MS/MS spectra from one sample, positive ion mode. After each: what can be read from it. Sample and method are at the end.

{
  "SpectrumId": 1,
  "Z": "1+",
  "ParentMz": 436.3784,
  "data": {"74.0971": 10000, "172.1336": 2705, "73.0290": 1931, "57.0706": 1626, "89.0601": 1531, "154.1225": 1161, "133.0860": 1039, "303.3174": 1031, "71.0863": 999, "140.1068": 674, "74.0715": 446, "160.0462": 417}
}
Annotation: Composition C27H50NO3+; not identified further. Estimated probability 0.99. It comes off at 11.1 min.

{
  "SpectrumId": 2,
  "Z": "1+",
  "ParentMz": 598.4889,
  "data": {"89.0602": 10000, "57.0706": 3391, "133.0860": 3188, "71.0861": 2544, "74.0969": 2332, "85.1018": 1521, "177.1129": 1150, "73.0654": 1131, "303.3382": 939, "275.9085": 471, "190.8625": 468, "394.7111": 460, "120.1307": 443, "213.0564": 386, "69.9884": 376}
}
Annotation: Composition C31H68NO9+; not identified further. Estimated probability 1.00. It comes off at 11.1 min.

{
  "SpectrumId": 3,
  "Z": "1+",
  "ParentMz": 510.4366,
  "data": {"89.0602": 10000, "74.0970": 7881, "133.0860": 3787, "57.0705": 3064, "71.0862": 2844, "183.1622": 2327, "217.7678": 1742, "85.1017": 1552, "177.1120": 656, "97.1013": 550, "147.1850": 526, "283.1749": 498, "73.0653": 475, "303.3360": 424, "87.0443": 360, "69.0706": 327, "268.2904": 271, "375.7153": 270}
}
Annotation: Composition C27H60NO7+; not identified further. Estimated probability 0.99. It comes off at 11.1 min.

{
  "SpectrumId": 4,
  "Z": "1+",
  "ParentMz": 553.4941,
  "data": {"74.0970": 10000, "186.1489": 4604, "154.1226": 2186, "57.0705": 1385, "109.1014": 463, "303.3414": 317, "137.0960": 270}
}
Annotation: Level 4: C33H64N2O4 | [M+H]+. It comes off at 11.2 min.

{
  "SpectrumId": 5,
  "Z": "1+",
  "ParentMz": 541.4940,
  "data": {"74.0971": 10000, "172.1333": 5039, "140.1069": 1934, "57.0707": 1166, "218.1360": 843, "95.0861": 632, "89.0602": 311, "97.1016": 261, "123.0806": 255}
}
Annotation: Best formula C32H64N2O4 as [M+H]+; not identified further. It comes off at 11.4 min.

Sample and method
Source given for the study: environmental samples
Acquired on: Q Exactive
Preparation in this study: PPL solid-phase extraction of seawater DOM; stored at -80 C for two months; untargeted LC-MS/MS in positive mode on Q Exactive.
Run details: setting: shipboard incubation experiment; method: LC-MS/MS positive mode, Q Exactive; material: seawater dissolved organic matter (PPL extract)
Project: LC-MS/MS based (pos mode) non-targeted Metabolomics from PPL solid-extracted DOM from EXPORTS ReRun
